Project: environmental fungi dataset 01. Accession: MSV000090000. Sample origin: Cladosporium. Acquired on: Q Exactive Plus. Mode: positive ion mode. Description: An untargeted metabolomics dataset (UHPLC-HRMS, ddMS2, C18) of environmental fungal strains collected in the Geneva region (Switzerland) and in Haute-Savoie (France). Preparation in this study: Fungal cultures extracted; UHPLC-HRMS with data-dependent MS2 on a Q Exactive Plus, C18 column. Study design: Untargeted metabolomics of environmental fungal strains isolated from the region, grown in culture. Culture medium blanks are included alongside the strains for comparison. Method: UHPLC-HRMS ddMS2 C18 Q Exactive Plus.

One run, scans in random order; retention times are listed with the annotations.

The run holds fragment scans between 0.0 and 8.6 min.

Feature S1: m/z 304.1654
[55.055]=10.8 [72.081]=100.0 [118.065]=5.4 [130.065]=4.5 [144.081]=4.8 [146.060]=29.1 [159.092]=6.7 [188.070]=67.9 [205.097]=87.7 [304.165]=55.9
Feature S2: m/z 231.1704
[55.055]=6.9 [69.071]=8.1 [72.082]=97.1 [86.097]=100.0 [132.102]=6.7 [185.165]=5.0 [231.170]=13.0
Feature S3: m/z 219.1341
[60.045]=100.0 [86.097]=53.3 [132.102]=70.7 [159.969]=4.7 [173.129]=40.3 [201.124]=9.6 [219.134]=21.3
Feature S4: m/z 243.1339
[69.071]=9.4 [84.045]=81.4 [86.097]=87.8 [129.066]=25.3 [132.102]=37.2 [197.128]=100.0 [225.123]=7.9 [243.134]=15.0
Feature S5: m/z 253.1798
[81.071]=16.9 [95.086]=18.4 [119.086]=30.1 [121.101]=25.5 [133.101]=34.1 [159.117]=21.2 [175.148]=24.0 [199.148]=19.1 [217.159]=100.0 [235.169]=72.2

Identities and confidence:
S1 (304.1654): Val-trp, C16H21N3O3, [M+H]+, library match (level 2). SMILES CC(C)C(N)C(=O)NC(Cc1c[nH]c2ccccc12)C(=O)O. Compound class: Organic acids and derivatives > Carboxylic acids and derivatives. tR 110 s.
Fragment ions: 55.055 C4H7+ | 72.081 C4H10N+ valine immonium | 130.065 C9H8N+ indolylmethyl (quinolinium) | 144.081 C10H10N+ (C6H12N2O3 lost) | 146.060 C9H8NO+ (C7H14N2O2 lost) | 159.092 C10H11N2+ tryptophan immonium | 188.070 C11H10NO2+ (piece *C(Cc1c[nH]c2ccccc12)C(=O)O) | 205.097 C11H13N2O2+ (piece *NC(Cc1c[nH]c2ccccc12)C(=O)O) | 304.165 C16H22N3O3+ precursor
S2 (231.1704): [M+H]+ of ValylIsoleucine (C11H22N2O3); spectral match. CCC(C)C(NC(=O)C(N)C(C)C)C(=O)O Could also be Leucylvaline (CC(C)CC(N)C(=O)NC(C(=O)O)C(C)C). tR 52 s.
Fragment ions: 55.055 C4H7+ (C7H16N2O3 lost) | 72.082 C4H10N+ (C7H13NO3 lost) | 86.097 C5H12N+ (C6H11NO3 lost) | 132.102 C6H14NO2+ (C5H9NO lost) | 185.165 C10H21N2O+ (CH2O2 lost) | 231.170 C11H23N2O3+ precursor
S3 (219.1341): Neutral formula C9H18N2O4 ([M+H]+); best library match Serylleucine, SMILES CC(C)CC(NC(=O)C(N)CO)C(=O)O. A positional isomer or stereoisomer could give the same spectrum. tR 33 s.
Fragment ions: 60.045 C2H6NO+ (C7H13NO3 lost) | 86.097 C5H12N+ (C4H7NO4 lost) | 132.102 C6H14NO2+ (C3H5NO2 lost) | 173.129 C8H17N2O2+ (CH2O2 lost) | 201.124 C9H17N2O3+ (H2O lost) | 219.134 C9H19N2O4+ precursor
S4 (243.1339): C11H18N2O4, [M+H]+: PyroglutamylIsoleucine or an isomer (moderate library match). CCC(C)C(NC(=O)C1CCC(=O)N1)C(=O)O. Belongs to Carboxylic acids and derivatives. tR 106 s.
Fragment ions: 86.097 C5H12N+ (C6H7NO4 lost) | 129.066 C5H9N2O2+ (C6H10O2 lost) | 132.102 C6H14NO2+ (C5H5NO2 lost) | 197.128 C10H17N2O2+ (CH2O2 lost) | 225.123 C11H17N2O3+ (H2O lost) | 243.134 C11H19N2O4+ precursor
S5 (253.1798): [M+H]+ of C15H24O3. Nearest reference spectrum 7-methylidene-10-oxo-4-propan-2-ylundec-5-enoic acid, C(=C)(C=CC(CCC(=O)O)C(C)C)CCC(C)=O; the fit is partial, so an isomer is as likely. The spectrum does not separate it from ilicic acid (C=C(C(=O)O)C1CCC2(C)CCCC(C)(O)C2C1). Class: Lipids and lipid-like molecules / Fatty Acyls. tR 223 s.
Fragment ions: 81.071 C6H9+ (C9H16O3 lost) | 95.086 C7H11+ (C8H14O3 lost) | 119.086 C9H11+ (C6H14O3 lost) | 121.101 C9H13+ (C6H12O3 lost) | 133.101 C10H13+ (C5H12O3 lost) | 159.117 C12H15+ (C3H10O3 lost) | 175.148 C13H19+ (C2H6O3 lost) | 199.148 C15H19+ (3 H2O lost) | 217.159 C15H21O+ (2 H2O lost) | 235.169 C15H23O2+ (H2O lost)
